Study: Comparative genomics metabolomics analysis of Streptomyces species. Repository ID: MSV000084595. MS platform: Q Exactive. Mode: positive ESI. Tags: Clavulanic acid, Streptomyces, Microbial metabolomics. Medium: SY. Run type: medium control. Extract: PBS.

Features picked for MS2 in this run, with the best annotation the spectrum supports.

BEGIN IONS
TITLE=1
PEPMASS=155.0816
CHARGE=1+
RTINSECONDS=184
155.0815 100 precursor
70.0659 29 C4H8N+ loss of C3H3NO2
127.0868 21 C6H11N2O+ loss of CO
81.0341 13 C5H5O+ loss of C2H6N2O
82.0658 11 C5H8N+ loss of C2H3NO2
71.0499 10 C4H7O+ loss of C3H4N2O
109.0288 7 C6H5O2+ loss of CH6N2
99.0445 7 C5H7O2+ loss of C2H4N2
99.0921 7 C5H11N2+ loss of C2O2
137.0234 5
127.0392 4
98.0605 2 C5H8NO+ loss of C2H3NO
85.0403 1 C3H5N2O+ loss of C4H6O
98.9847 1
83.0134 1
137.0709 1
END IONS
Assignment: The ion is C7H11N2O2+. Class: Carboxylic acids and derivatives. Estimated probability 1.00.

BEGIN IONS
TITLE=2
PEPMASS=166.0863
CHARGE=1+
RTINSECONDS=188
166.0862 100 precursor
120.0811 41 C8H10N+ loss of CH2O2
148.0868 8
108.0448 7 C6H6NO+ loss of C3H6O
148.0756 5 C9H10NO+ loss of H2O
138.0549 5 C7H8NO2+ loss of C2H4
96.0449 5 C5H6NO+ loss of C4H6O
110.0606 3 C6H8NO+ loss of C3H4O
103.0546 3 C8H7+ loss of CH5NO2
74.0245 3 C2H4NO2+ loss of C7H8
124.0768 3 C7H10NO+ loss of C2H2O
124.0867 3
138.0912 2 C8H12NO+ loss of CO
138.1025 2
121.0648 2 C8H9O+ loss of CH3NO
80.0500 2 C5H6N+ loss of C4H6O2
123.0680 2
122.0602 2
70.0657 2
106.0655 2
95.0497 1
82.0657 1
107.0493 1
END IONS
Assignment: The ion is C9H12NO2+. Estimated probability 1.00.

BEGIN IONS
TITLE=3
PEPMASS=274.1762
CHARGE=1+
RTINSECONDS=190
84.0814 100 C5H10N+
129.1025 99 C6H13N2O+
274.1784 44 precursor
72.0815 35 C4H10N+
70.0659 35 C4H8N+
175.1073 28 C7H15N2O3+ loss of C5H9NO
130.0501 14 C5H8NO3+
157.0973 14 C7H13N2O2+
118.0864 11 C5H12NO2+
97.0288 7 C5H5O2+
86.0606 7 C4H8NO+
145.0763 7 C9H9N2+
142.0498 6 C6H8NO3+
238.1552 6 C12H20N3O2+ loss of 2 H2O
112.0761 5 C6H10NO+
175.1204 5
84.0449 5 C4H6NO+
256.1658 5 C12H22N3O3+ loss of H2O
86.0969 5 C5H12N+
128.0708 5 C6H10NO2+
130.0865 5 C6H12NO2+
115.0869 5 C5H11N2O+
88.0399 4 C3H6NO2+
257.1524 4
113.0714 4 C5H9N2O+
85.0653 4 C5H9O+
159.0770 4 C6H11N2O3+
112.0870 4
196.0716 4
158.0929 4
239.1401 3
238.0705 3
159.0917 3
147.1138 3
END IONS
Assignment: Ion C12H24N3O4+, likely [M+H]+ of C12H23N3O4; structure open. Estimated probability 0.97.
Possible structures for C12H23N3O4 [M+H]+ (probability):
CC(C)C(NC(=O)C(CCCCN)NC=O)C(=O)O (in silico), p=0.14
Gly-Val-Val, CC(C)C(NC(=O)C(NC(=O)CN)C(C)C)C(=O)O, p=0.07
CC(C)C(NC(=O)C(N)CCCCNC=O)C(=O)O (in silico), p=0.06
not listed, p=0.73

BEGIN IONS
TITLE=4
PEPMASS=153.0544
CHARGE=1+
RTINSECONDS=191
135.0442 100 C8H7O2+ loss of H2O
110.0353 27
107.0496 26 C7H7O+ loss of CH2O2
79.0550 14 C6H7+ loss of C2H2O3
125.0715 11
125.0799 8
125.0605 8 C7H9O2+ loss of CO
107.0860 7
125.0237 7 C6H5O3+ loss of C2H4
95.0496 6 C6H7O+ loss of C2H2O2
111.0448 6 C6H7O2+ loss of C2H2O
97.0764 6
128.0461 5
70.0658 5
93.0707 4
97.0656 4 C6H9O+ loss of C2O2
81.0707 4 C6H9+ loss of C2O3
82.0659 4
109.0656 3
111.0812 3
END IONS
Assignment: Ion C8H9O3+, likely [M+H]+ of C8H8O3; structure open. Estimated probability 0.95.

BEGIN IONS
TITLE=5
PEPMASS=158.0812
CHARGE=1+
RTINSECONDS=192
112.0761 100 C6H10NO+ loss of CH2O2
98.0606 78 C5H8NO+ loss of C2H4O2
158.0809 65 precursor
116.0904 60
116.0710 46 C5H10NO2+ loss of C2H2O
70.0658 39 C4H8N+ loss of C3H4O3
115.0870 28
112.1124 27
84.0450 22 C4H6NO+ loss of C3H6O2
84.0813 18 C5H10N+ loss of C2H2O3
86.0607 18 C4H8NO+ loss of C3H4O2
71.0690 13
102.0554 11 C4H8NO2+ loss of C3H4O
140.0706 11 C7H10NO2+ loss of H2O
86.0970 9 C5H12N+ loss of C2O3
116.0836 8
130.0865 6 C6H12NO2+ loss of CO
98.0966 5
74.0604 5 C3H8NO+ loss of C4H4O2
99.0443 4 C5H7O2+ loss of C2H5NO
140.0892 4
130.0652 4
130.0497 3
90.0189 3
140.1070 3
96.0447 3
END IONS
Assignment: The ion is C7H12NO3+. Estimated probability 1.00.

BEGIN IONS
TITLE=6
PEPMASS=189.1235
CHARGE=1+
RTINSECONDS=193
86.0970 100 C5H12N+
143.1180 47 C7H15N2O+ loss of CH2O2
132.1021 34 C6H14NO2+ loss of C2H3NO
75.0560 14 C2H7N2O+
171.0223 5
END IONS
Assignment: Ion C8H17N2O3+, likely [M+H]+ of C8H16N2O3; structure open. Class: Carboxylic acids and derivatives. Estimated probability 0.97.
Possible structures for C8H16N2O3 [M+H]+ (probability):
Gly-Ile, CCC(C)C(NC(=O)CN)C(=O)O, p=0.16
Gly-Leu, CC(C)CC(NC(=O)CN)C(=O)O, p=0.12
not listed, p=0.72

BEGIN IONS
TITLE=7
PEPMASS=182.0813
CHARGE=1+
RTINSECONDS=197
125.0236 100 C6H5O3+ loss of C3H7N
156.0293 90
84.0451 83 C4H6NO+ loss of C5H6O2
138.1027 77
166.0978 54
138.0549 46 C7H8NO2+ loss of C2H4O
138.0914 43 C8H12NO+ loss of CO2
82.0658 42 C5H8N+
142.0500 40 C6H8NO3+ loss of C3H4
138.0662 39
114.0554 37 C5H8NO2+ loss of C4H4O
128.0709 34 C6H10NO2+ loss of C3H2O
110.0605 31 C6H8NO+ loss of C3H4O2
70.0657 28 C4H8N+
86.0970 25
166.0858 25
110.0718 24
96.0450 24 C5H6NO+ loss of C4H6O2
83.0860 21 C6H11+ loss of C3HNO3
138.1279 20
111.0795 20
97.0288 19 C5H5O2+ loss of C4H7NO
142.1230 16
136.0755 16 C8H10NO+ loss of CH2O2
120.0810 16 C8H10N+ loss of CH2O3
72.0814 14
98.0605 13 C5H8NO+ loss of C4H4O2
156.0652 13 C7H10NO3+ loss of C2H2
124.0759 13 C7H10NO+ loss of C2H2O2
166.0498 12 C8H8NO3+ loss of CH4
84.0814 12 C5H10N+ loss of C4H2O3
86.0606 12 C4H8NO+ loss of C5H4O2
126.0222 12
97.0763 12
110.0968 12 C7H12N+ loss of C2O3
124.0394 11 C6H6NO2+ loss of C3H6O
END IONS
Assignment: The ion is C9H12NO3+. Estimated probability 0.98.

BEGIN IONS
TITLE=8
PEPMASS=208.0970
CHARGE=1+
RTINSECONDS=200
120.0811 100 C8H10N+ loss of C3H4O3
208.0948 67 precursor
162.0900 57
180.0651 54 C9H10NO3+ loss of C2H4
190.0617 53
146.0713 50
162.0657 48
149.0596 34 C9H9O2+ loss of C2H5NO
152.0705 34 C8H10NO2+ loss of C3H4O
136.0759 30 C8H10NO+ loss of C3H4O2
134.0602 26 C8H8NO+ loss of C3H6O2
119.0860 20 C9H11+ loss of C2H3NO3
162.0541 20
166.0866 19 C9H12NO2+ loss of C2H2O
145.0647 17 C10H9O+ loss of CH5NO2
108.0810 17 C7H10N+
164.0703 16 C9H10NO2+ loss of C2H4O
70.0655 11 C4H8N+
134.0959 10 C9H12N+ loss of C2H2O3
190.0855 9
98.0603 9 C5H8NO+
144.0648 9 C6H10NO3+ loss of C5H4
91.0544 9 C7H7+
107.0491 9 C7H7O+
149.1070 9
118.0652 9 C8H8N+ loss of C3H6O3
84.0810 9 C5H10N+
163.0620 8
148.0755 8
180.1004 7
163.1229 7
191.1188 7
146.0602 7 C9H8NO+ loss of C2H6O2
161.0816 7
117.0698 7 C9H9+ loss of C2H5NO3
190.0318 6
END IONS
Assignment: The ion is C11H14NO3+. Estimated probability 1.00.

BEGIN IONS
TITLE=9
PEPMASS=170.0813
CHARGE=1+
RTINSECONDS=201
110.0604 100 C6H8NO+ loss of C2H4O2
170.0814 47 precursor
124.0874 21
124.0762 21 C7H10NO+ loss of CH2O2
114.0553 18 C5H8NO2+ loss of C3H4O
125.0236 17 C6H5O3+ loss of C2H7N
152.0707 16 C8H10NO2+ loss of H2O
142.0499 15 C6H8NO3+ loss of C2H4
70.0659 12 C4H8N+
142.0867 9 C7H12NO2+ loss of CO
96.0813 8 C6H10N+ loss of C2H2O3
84.0449 8 C4H6NO+ loss of C4H6O2
82.0658 7 C5H8N+ loss of C3H4O3
96.0451 7 C5H6NO+ loss of C3H6O2
128.0708 7 C6H10NO2+ loss of C2H2O
124.0395 6 C6H6NO2+ loss of C2H6O
124.1126 6
80.0503 5 C5H6N+ loss of C3H6O3
127.0874 5
134.0603 4 C8H8NO+ loss of 2 H2O
142.0978 4
86.0607 4 C4H8NO+ loss of C4H4O2
106.0655 4
108.0451 4
71.0693 3
72.0815 3
126.0918 3
END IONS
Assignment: Ion C8H12NO3+, likely [M+H]+ of C8H11NO3; structure open. Estimated probability 0.82.

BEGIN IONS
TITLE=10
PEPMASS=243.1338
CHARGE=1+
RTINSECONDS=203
86.0970 100 C5H12N+
84.0450 86 C4H6NO+
197.1286 78 C10H17N2O2+ loss of CH2O2
121.0651 61 C8H9O+
132.1021 38 C6H14NO2+
129.0660 28 C5H9N2O2+
243.1356 21 precursor
197.1039 19
84.0814 12 C5H10N+
184.0973 10 C9H14NO3+ loss of C2H5NO
70.0658 9 C4H8N+
135.0919 8 C8H11N2+
98.9847 7
93.0705 6 C7H9+
197.1649 6
225.1242 6 C11H17N2O3+ loss of H2O
86.0607 5 C4H8NO+
152.0582 5
81.0340 5 C5H5O+
129.1025 4 C6H13N2O+
172.0871 4
151.0982 4
98.0969 4 C6H12N+
195.1133 4 C10H15N2O2+ loss of CH4O2
128.0821 4
123.0557 4
183.0223 4
199.1558 3
72.0815 3
172.0061 3
136.1125 3
114.0550 3
120.0807 3
183.1138 3
103.0547 3
91.0547 3
END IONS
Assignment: Ion C11H19N2O4+, likely [M+H]+ of C11H18N2O4; structure open. Estimated probability 0.82.

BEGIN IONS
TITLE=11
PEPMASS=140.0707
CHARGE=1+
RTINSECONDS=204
140.0706 100 precursor
94.0657 67 C6H8N+ loss of CH2O2
122.0603 62 C7H8NO+ loss of H2O
110.0604 46 C6H8NO+ loss of CH2O
98.9846 32
112.0761 28 C6H10NO+ loss of CO
96.0449 22 C5H6NO+ loss of C2H4O
70.0658 19 C4H8N+ loss of C3H2O2
82.0658 18 C5H8N+ loss of C2H2O2
109.0526 12 C6H7NO+•
98.0717 9
98.0606 8 C5H8NO+ loss of C2H2O
112.0396 8 C5H6NO2+ loss of C2H4
112.0873 7
116.9660 6
80.0502 6 C5H6N+ loss of C2H4O2
95.0863 5
138.0551 5
95.0495 5 C6H7O+ loss of CH3NO
84.0449 4 C4H6NO+ loss of C3H4O
74.0971 4
122.0321 4
70.0011 3
112.0479 3
84.0813 3 C5H10N+ loss of C2O2
81.0341 2
END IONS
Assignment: The ion is C7H10NO2+. Estimated probability 0.98.

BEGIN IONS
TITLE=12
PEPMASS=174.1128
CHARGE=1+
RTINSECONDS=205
128.1072 100 C7H14NO+ loss of CH2O2
100.0762 66 C5H10NO+ loss of C3H6O2
128.0707 45 C6H10NO2+ loss of C2H6O
72.0815 30 C4H10N+
84.0450 21 C4H6NO+ loss of C4H10O2
86.0970 18 C5H12N+ loss of C3H4O3
156.0113 18
118.0866 13 C5H12NO2+ loss of C3H4O
174.1124 13 precursor
146.0602 11
86.0605 11 C4H8NO+ loss of C4H8O2
72.0451 10 C3H6NO+
102.0554 7 C4H8NO2+ loss of C4H8O
110.0607 7 C6H8NO+ loss of C2H8O2
70.0658 7 C4H8N+
114.0555 7 C5H8NO2+ loss of C3H8O
130.0500 6 C5H8NO3+ loss of C3H8
74.0607 6 C3H8NO+
100.1125 6 C6H14N+ loss of C2H2O3
156.0656 5
115.0757 5 C6H11O2+ loss of C2H5NO
82.0657 5 C5H8N+ loss of C3H8O3
156.1021 5 C8H14NO2+ loss of H2O
132.0659 4 C5H10NO3+ loss of C3H6
157.0978 3
END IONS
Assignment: Ion C8H16NO3+, likely [M+H]+ of C8H15NO3; structure open. Estimated probability 0.92.
Possible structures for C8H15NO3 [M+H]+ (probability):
3-methyl-2-(propanoylamino)butanoic acid, CCC(=O)NC(C(=O)O)C(C)C, p=0.09
CC(=O)CC(C)NC(C)C(=O)O, p=0.07
not listed, p=0.84

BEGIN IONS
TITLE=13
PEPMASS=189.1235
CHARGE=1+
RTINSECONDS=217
86.0970 100 C5H12N+
132.1021 48 C6H14NO2+ loss of C2H3NO
143.1180 29 C7H15N2O+ loss of CH2O2
END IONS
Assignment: Ion C8H17N2O3+, likely [M+H]+ of C8H16N2O3; structure open. Class: Carboxylic acids and derivatives. Estimated probability 0.98.
Possible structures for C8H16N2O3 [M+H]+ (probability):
Gly-Ile, CCC(C)C(NC(=O)CN)C(=O)O, p=0.16
Gly-Leu, CC(C)CC(NC(=O)CN)C(=O)O, p=0.12
not listed, p=0.72

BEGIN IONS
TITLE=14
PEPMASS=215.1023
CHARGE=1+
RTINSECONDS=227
116.0709 100 C5H10NO2+ loss of C4H5NO2
70.0658 71 C4H8N+
72.0815 57 C4H10N+
115.0869 55 C5H11N2O+
197.0923 53 C9H13N2O3+ loss of H2O
101.0238 14 C4H5O3+
169.0971 7 C8H13N2O2+ loss of CH2O2
73.0291 4
98.0606 3
END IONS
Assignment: Ion C9H15N2O4+, likely [M+H]+ of C9H14N2O4; structure open. Estimated probability 0.74.
Possible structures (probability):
4-oxo-4-[(2-oxopiperidin-3-yl)amino]butanoic acid, O=C(O)CCC(=O)NC1CCCNC1=O as [M+H]+, p=0.30
N2-Succinyl-ornithine, NCCCC(NC(=O)CCC(=O)O)C(=O)O as [M+H-H2O]+, p=0.12
not listed, p=0.58

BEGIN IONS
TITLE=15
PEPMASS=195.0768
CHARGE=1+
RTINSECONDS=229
125.0712 100 C6H9N2O+ loss of C3H2O2
195.0771 37 precursor
153.0659 13 C7H9N2O2+ loss of C2H2O
70.0658 12 C4H8N+
136.0475 6
177.0546 4
171.0764 4
135.0442 4
149.0600 3
END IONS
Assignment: The ion is C9H11N2O3+. Estimated probability 0.98.

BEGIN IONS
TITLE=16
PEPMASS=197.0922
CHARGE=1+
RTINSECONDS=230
197.0925 100 precursor
70.0659 84 C4H8N+
127.0868 41 C6H11N2O+ loss of C3H2O2
72.0815 31 C4H10N+
169.0973 24 C8H13N2O2+ loss of CO
98.0605 21 C5H8NO+ loss of C4H5NO2
99.0922 18 C5H11N2+ loss of C4H2O3
151.0864 13 C8H11N2O+ loss of CH2O2
169.1336 13
179.0816 10 C9H11N2O2+ loss of H2O
124.1123 9
85.0404 7 C3H5N2O+
138.0632 7
152.0709 7 C8H10NO2+ loss of CH3NO
82.0658 6 C5H8N+
141.1386 6
100.0400 5 C4H6NO2+ loss of C5H7NO
155.0807 4
123.0920 4 C7H11N2+ loss of C2H2O3
100.0762 4 C5H10NO+ loss of C4H3NO2
115.0868 3
80.0499 3
113.0349 3
125.0714 3
137.0598 3
154.0739 3
END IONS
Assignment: The ion is C9H13N2O3+. Estimated probability 0.95. Possibly an in-source product of 14.

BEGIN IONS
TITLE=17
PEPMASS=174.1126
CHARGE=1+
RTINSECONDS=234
128.0708 100 C6H10NO2+ loss of C2H6O
100.0762 86 C5H10NO+ loss of C3H6O2
70.0658 28 C4H8N+
146.0602 28
86.0971 25 C5H12N+ loss of C3H4O3
128.1072 23 C7H14NO+ loss of CH2O2
156.0114 20
174.1154 17
84.0447 17 C4H6NO+ loss of C4H10O2
86.0606 12 C4H8NO+ loss of C4H8O2
156.0654 11
115.0756 10 C6H11O2+ loss of C2H5NO
130.0501 9 C5H8NO3+ loss of C3H8
110.0607 9 C6H8NO+ loss of C2H8O2
114.0551 6 C5H8NO2+ loss of C3H8O
156.1021 6 C8H14NO2+ loss of H2O
72.0815 6 C4H10N+
130.0648 6
128.1436 6
132.0658 6 C5H10NO3+ loss of C3H6
82.0657 5 C5H8N+ loss of C3H8O3
97.0288 5 C5H5O2+ loss of C3H11NO
102.0554 5 C4H8NO2+ loss of C4H8O
132.1022 5 C6H14NO2+ loss of C2H2O
74.0607 4 C3H8NO+
84.0816 3
118.0655 3
129.9961 3
END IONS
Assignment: Ion C8H16NO3+, likely [M+H]+ of C8H15NO3; structure open. Estimated probability 0.96.

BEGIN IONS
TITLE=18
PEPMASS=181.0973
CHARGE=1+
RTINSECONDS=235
181.0976 100 precursor
70.0658 50 C4H8N+
153.1023 36 C8H13N2O+ loss of CO
135.0917 26 C8H11N2+ loss of CH2O2
125.0711 19 C6H9N2O+ loss of C3H4O
122.0683 9
109.0765 5 C6H9N2+ loss of C3H4O2
86.0972 5
117.0550 5
84.0451 4 C4H6NO+ loss of C5H7NO
121.0647 4 C8H9O+ loss of CH4N2O
97.0767 4 C5H9N2+ loss of C4H4O2
163.0868 3 C9H11N2O+ loss of H2O
163.1230 3
108.0683 3
135.0444 3 C8H7O2+ loss of CH6N2
79.0549 3 C6H7+
93.0704 2 C7H9+ loss of C2H4N2O2
107.0496 2 C7H7O+ loss of C2H6N2O
91.0548 2 C7H7+ loss of C2H6N2O2
139.0754 2 C8H11O2+ loss of CH2N2
153.0552 2
107.0861 2 C8H11+ loss of CH2N2O2
153.1389 2
163.0390 2
121.1013 2
111.0443 2
114.0553 2
94.0659 2
85.0289 2
95.0496 2
END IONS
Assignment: The ion is C9H13N2O2+. Estimated probability 1.00.
